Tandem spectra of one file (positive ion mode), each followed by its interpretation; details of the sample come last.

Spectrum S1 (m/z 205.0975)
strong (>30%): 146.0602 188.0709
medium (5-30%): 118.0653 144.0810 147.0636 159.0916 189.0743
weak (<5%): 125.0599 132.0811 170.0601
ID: [M+H]+ of Tryptophan (C11H12N2O2); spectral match. NC(Cc1c[nH]c2ccccc12)C(=O)O The spectrum does not separate it from O=C(O)CNCc1c[nH]c2ccccc12. Compound class: Organoheterocyclic compounds > Indoles and derivatives. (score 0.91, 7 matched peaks). Retention time: 1.3 min.
Annotated peaks: m/z 188.0709 C11H10NO2+ loss of NH3; m/z 170.0601 C11H8NO+ loss of H2O + NH3; m/z 159.0916 C10H11N2+ loss of CH2O2; m/z 146.0602 C9H8NO+ loss of C2H5NO; m/z 144.0810 C10H10N+ loss of CH3NO2; m/z 132.0811 C9H10N+ loss of C2H3NO2; m/z 118.0653 C8H8N+ loss of C3H5NO2

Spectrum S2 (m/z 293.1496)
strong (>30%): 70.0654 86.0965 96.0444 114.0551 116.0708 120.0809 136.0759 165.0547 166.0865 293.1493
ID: Best ion formula, uncertain: C15H21N2O4+. Retention time: 1.4 min.
Annotated peaks: m/z 293.1493 C15H21N2O4+ precursor; m/z 166.0865 C9H12NO2+; m/z 165.0547 C9H9O3+; m/z 136.0759 C8H10NO+; m/z 120.0809 C8H10N+; m/z 116.0708 C5H10NO2+; m/z 114.0551 C5H8NO2+; m/z 96.0444 C5H6NO+; m/z 86.0965 C5H12N+; m/z 70.0654 C4H8N+

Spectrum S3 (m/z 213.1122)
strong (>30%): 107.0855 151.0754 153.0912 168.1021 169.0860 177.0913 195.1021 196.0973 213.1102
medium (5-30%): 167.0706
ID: The ion is best explained as C11H17O4+. Retention time: 1.4 min.
Annotated peaks: m/z 213.1102 C11H17O4+ precursor; m/z 195.1021 C11H15O3+ loss of H2O; m/z 177.0913 C11H13O2+ loss of 2 H2O; m/z 169.0860 C9H13O3+ loss of C2H4O; m/z 167.0706 C9H11O3+ loss of C2H6O; m/z 153.0912 C9H13O2+ loss of C2H4O2; m/z 151.0754 C9H11O2+ loss of C2H6O2; m/z 107.0855 C8H11+

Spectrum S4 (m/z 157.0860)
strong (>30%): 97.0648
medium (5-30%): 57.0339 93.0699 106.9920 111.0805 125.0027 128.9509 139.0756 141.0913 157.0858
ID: The ion is C8H13O3+. Retention time: 1.3 min.
Annotated peaks: m/z 157.0858 C8H13O3+ precursor; m/z 139.0756 C8H11O2+ loss of H2O; m/z 111.0805 C7H11O+ loss of CH2O2; m/z 97.0648 C6H9O+ loss of C2H4O2; m/z 93.0699 C7H9+ loss of CH2O2 + H2O; m/z 57.0339 C3H5O+

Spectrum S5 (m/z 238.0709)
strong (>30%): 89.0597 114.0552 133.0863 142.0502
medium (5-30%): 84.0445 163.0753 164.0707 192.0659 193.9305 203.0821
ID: The ion is C11H12NO5+. Class: Carboxylic acids and derivatives. Retention time: 1.1 min.
Annotated peaks: m/z 192.0659 C10H10NO3+ loss of CH2O2; m/z 164.0707 C9H10NO2+ loss of C2H2O3; m/z 163.0753 C10H11O2+ loss of CHNO3; m/z 142.0502 C6H8NO3+ loss of C5H4O2; m/z 114.0552 C5H8NO2+; m/z 84.0445 C4H6NO+

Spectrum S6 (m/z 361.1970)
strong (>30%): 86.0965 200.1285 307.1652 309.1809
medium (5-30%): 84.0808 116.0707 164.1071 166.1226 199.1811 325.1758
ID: C16H29N2O7+; most likely C16H28N2O7 as [M+H]+. No structure assigned. Class: Carboxylic acids and derivatives. Retention time: 1.3 min.
Annotated peaks: m/z 325.1758 C16H25N2O5+ loss of 2 H2O; m/z 307.1652 C16H23N2O4+ loss of 3 H2O; m/z 200.1285 C10H18NO3+; m/z 199.1811 C11H23N2O+; m/z 166.1226 C10H16NO+; m/z 164.1071 C10H14NO+; m/z 116.0707 C5H10NO2+; m/z 86.0965 C5H12N+; m/z 84.0808 C5H10N+

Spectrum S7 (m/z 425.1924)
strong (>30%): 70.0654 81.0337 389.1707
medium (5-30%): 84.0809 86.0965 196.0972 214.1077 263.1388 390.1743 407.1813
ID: C20H29N2O8+; most likely C20H28N2O8 as [M+H]+. No structure assigned. Class: Carboxylic acids and derivatives. Retention time: 1.2 min.
Candidates for C20H28N2O8 [M+H]+, with the chance of each: O=C(O)C(Cc1ccccc1)NC(=O)C1CCCN1CC(=O)C(O)C(O)C(O)CO (in silico): 0.10; O=C(O)C(Cc1ccccc1)NC(=O)C1CCCN1CC1(O)OC(CO)C(O)C1O (in silico): 0.09; not listed: 0.81
Annotated peaks: m/z 407.1813 C20H27N2O7+ loss of H2O; m/z 389.1707 C20H25N2O6+ loss of 2 H2O; m/z 263.1388 C14H19N2O3+; m/z 214.1077 C10H16NO4+; m/z 196.0972 C10H14NO3+; m/z 86.0965 C5H12N+; m/z 84.0809 C5H10N+; m/z 81.0337 C5H5O+; m/z 70.0654 C4H8N+

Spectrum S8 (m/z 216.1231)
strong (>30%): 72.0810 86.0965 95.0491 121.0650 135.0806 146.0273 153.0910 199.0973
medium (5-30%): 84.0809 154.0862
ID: The ion is C10H18NO4+. Retention time: 1.1 min.
Annotated peaks: m/z 199.0973 C10H15O4+ loss of NH3; m/z 154.0862 C8H12NO2+ loss of C2H6O2; m/z 153.0910 C9H13O2+ loss of CH5NO2; m/z 135.0806 C9H11O+ loss of CH7NO3; m/z 121.0650 C8H9O+ loss of C2H9NO3; m/z 95.0491 C6H7O+

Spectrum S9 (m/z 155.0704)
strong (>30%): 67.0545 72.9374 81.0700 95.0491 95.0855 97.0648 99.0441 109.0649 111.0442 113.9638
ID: The ion is C8H11O3+. Retention time: 1.4 min.
Annotated peaks: m/z 111.0442 C6H7O2+ loss of C2H4O; m/z 109.0649 C7H9O+ loss of CH2O2; m/z 99.0441 C5H7O2+ loss of C3H4O; m/z 97.0648 C6H9O+ loss of C2H2O2; m/z 95.0491 C6H7O+ loss of C2H4O2; m/z 81.0700 C6H9+ loss of C2H2O3; m/z 67.0545 C5H7+ loss of C3H4O3

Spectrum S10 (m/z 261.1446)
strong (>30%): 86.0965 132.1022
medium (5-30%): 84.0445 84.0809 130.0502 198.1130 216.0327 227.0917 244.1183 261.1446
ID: Formula C11H20N2O5, ion [M+H]+. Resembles gamma-Glutamylleucine (CC(C)CC(NC(=O)CCC(N)C(=O)O)C(=O)O) but not peak for peak; possibly an isomer. (Organic acids and derivatives / Carboxylic acids and derivatives). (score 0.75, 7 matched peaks). Retention time: 1.2 min.
Annotated peaks: m/z 261.1446 C11H21N2O5+ precursor; m/z 244.1183 C11H18NO5+ loss of NH3; m/z 198.1130 C10H16NO3+ loss of CH5NO2; m/z 132.1022 C6H14NO2+; m/z 130.0502 C5H8NO3+; m/z 86.0965 C5H12N+; m/z 84.0445 C4H6NO+

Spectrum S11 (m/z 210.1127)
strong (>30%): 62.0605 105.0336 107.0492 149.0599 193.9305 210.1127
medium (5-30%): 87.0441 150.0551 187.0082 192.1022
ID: The ion is C11H16NO3+. Retention time: 1.2 min.
Candidates for C11H15NO3 [M+H]+, with the chance of each: NCCOC(=O)CCc1ccccc1O: 0.06; N-(2-hydroxyethyl)-3-(4-hydroxyphenyl)propanamide, O=C(CCc1ccc(O)cc1)NCCO: 0.05; N-(2-hydroxyethyl)-3-(2-hydroxyphenyl)propanamide, O=C(CCc1ccccc1O)NCCO: 0.04; not listed: 0.85
Annotated peaks: m/z 210.1127 C11H16NO3+ precursor; m/z 192.1022 C11H14NO2+ loss of H2O; m/z 150.0551 C8H8NO2+ loss of C3H8O; m/z 149.0599 C9H9O2+ loss of C2H7NO; m/z 107.0492 C7H7O+; m/z 105.0336 C7H5O+; m/z 87.0441 C4H7O2+; m/z 62.0605 C2H8NO+

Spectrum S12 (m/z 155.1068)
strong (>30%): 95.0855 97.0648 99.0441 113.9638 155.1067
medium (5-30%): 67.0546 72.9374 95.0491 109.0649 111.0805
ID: C9H15O2+; most likely C9H14O2 as [M+H]+. No structure assigned. Retention time: 1.3 min.
Candidates for C9H14O2 [M+H]+, with the chance of each: 4-methyloct-3-ene-2,7-dione, CC(=O)C=C(C)CCC(C)=O: 0.06; 3-methyloct-3-ene-2,7-dione, CC(=O)CCC=C(C)C(C)=O: 0.06; not listed: 0.88
Annotated peaks: m/z 155.1067 C9H15O2+ precursor; m/z 111.0805 C7H11O+ loss of C2H4O; m/z 109.0649 C7H9O+ loss of C2H6O; m/z 99.0441 C5H7O2+ loss of C4H8; m/z 97.0648 C6H9O+ loss of C3H6O; m/z 95.0855 C7H11+ loss of C2H4O2; m/z 95.0491 C6H7O+ loss of C3H8O; m/z 67.0546 C5H7+ loss of C4H8O2

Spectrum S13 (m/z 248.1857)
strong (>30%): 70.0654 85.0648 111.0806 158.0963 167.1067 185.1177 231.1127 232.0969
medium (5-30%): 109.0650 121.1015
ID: The ion is C12H26NO4+. Retention time: 1.3 min.
Annotated peaks: m/z 185.1177 C10H17O3+ loss of C2H9NO; m/z 167.1067 C10H15O2+ loss of C2H11NO2; m/z 121.1015 C9H13+; m/z 111.0806 C7H11O+; m/z 109.0650 C7H9O+; m/z 85.0648 C5H9O+

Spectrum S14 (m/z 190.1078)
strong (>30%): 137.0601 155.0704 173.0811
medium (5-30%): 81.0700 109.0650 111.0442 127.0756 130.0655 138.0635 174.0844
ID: C8H16NO4+; most likely C8H12O4 as [M+NH4]+. No structure assigned. Retention time: 1.4 min.
Annotated peaks: m/z 173.0811 C8H13O4+ loss of NH3; m/z 155.0704 C8H11O3+ loss of H2O + NH3; m/z 137.0601 C8H9O2+ loss of 2 H2O + NH3; m/z 127.0756 C7H11O2+ loss of CH5NO2; m/z 111.0442 C6H7O2+ loss of C2H9NO2; m/z 109.0650 C7H9O+ loss of CH7NO3; m/z 81.0700 C6H9+

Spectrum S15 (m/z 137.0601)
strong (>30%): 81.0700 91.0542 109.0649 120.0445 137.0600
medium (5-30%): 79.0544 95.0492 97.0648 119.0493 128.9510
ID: The ion is C8H9O2+. Retention time: 1.4 min.
Annotated peaks: m/z 137.0600 C8H9O2+ precursor; m/z 119.0493 C8H7O+ loss of H2O; m/z 109.0649 C7H9O+ loss of CO; m/z 95.0492 C6H7O+ loss of C2H2O; m/z 91.0542 C7H7+ loss of CH2O2; m/z 81.0700 C6H9+ loss of C2O2; m/z 79.0544 C6H7+ loss of C2H2O2

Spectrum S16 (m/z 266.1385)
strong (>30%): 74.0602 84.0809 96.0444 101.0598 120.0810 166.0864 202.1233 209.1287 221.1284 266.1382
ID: The ion is C14H20NO4+. Class: Carboxylic acids and derivatives. Retention time: 1.2 min.
Annotated peaks: m/z 266.1382 C14H20NO4+ precursor; m/z 202.1233 C13H16NO+ loss of CH2O2 + H2O; m/z 166.0864 C9H12NO2+; m/z 120.0810 C8H10N+; m/z 101.0598 C5H9O2+; m/z 96.0444 C5H6NO+; m/z 84.0809 C5H10N+; m/z 74.0602 C3H8NO+

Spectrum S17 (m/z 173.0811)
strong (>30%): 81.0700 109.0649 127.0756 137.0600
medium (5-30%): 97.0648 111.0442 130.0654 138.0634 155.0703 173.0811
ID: The ion is C8H13O4+. Retention time: 1.4 min.
Annotated peaks: m/z 173.0811 C8H13O4+ precursor; m/z 155.0703 C8H11O3+ loss of H2O; m/z 137.0600 C8H9O2+ loss of 2 H2O; m/z 127.0756 C7H11O2+ loss of CH2O2; m/z 111.0442 C6H7O2+ loss of C2H6O2; m/z 109.0649 C7H9O+ loss of CH2O2 + H2O; m/z 97.0648 C6H9O+ loss of C2H4O3; m/z 81.0700 C6H9+ loss of C2H4O4

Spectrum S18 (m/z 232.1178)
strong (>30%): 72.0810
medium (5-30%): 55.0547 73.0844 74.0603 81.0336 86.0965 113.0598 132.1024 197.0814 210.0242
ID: The ion is C10H18NO5+. Class: Carboxylic acids and derivatives. Retention time: 1.3 min.
Annotated peaks: m/z 197.0814 C10H13O4+ loss of H2O + NH3; m/z 132.1024 C6H14NO2+; m/z 113.0598 C6H9O2+; m/z 86.0965 C5H12N+; m/z 81.0336 C5H5O+; m/z 74.0603 C3H8NO+; m/z 72.0810 C4H10N+; m/z 55.0547 C4H7+

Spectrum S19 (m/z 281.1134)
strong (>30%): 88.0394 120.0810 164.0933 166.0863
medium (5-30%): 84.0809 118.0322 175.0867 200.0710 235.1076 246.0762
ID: [M+H]+ of C13H16N2O5. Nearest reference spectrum Asp-Phe, NC(CC(=O)O)C(O)=NC(Cc1ccccc1)C(=O)O; the fit is partial, so an isomer is as likely. Compound class: Organic acids and derivatives > Carboxylic acids and derivatives. Retention time: 1.1 min.
Annotated peaks: m/z 246.0762 C13H12NO4+ loss of H2O + NH3; m/z 235.1076 C12H15N2O3+ loss of CH2O2; m/z 200.0710 C12H10NO2+ loss of CH7NO3; m/z 175.0867 C10H11N2O+; m/z 166.0863 C9H12NO2+; m/z 120.0810 C8H10N+; m/z 88.0394 C3H6NO2+

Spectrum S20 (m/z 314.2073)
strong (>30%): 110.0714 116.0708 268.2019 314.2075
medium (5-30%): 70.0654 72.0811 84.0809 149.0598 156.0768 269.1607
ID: C15H28N3O4+; most likely C15H27N3O4 as [M+H]+. No structure assigned. Retention time: 1.1 min.
Candidates for C15H27N3O4 [M+H]+, with the chance of each: Val-Val-Pro, CC(C)C(N)C(=O)NC(C(=O)N1CCCC1C(=O)O)C(C)C: 0.16; not listed: 0.84
Annotated peaks: m/z 314.2075 C15H28N3O4+ precursor; m/z 268.2019 C14H26N3O2+ loss of CH2O2; m/z 156.0768 C6H10N3O2+; m/z 149.0598 C9H9O2+; m/z 116.0708 C5H10NO2+; m/z 110.0714 C5H8N3+; m/z 84.0809 C5H10N+; m/z 72.0811 C4H10N+; m/z 70.0654 C4H8N+

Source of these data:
Sample origin: Homo sapiens
MS platform: Q Exactive
Study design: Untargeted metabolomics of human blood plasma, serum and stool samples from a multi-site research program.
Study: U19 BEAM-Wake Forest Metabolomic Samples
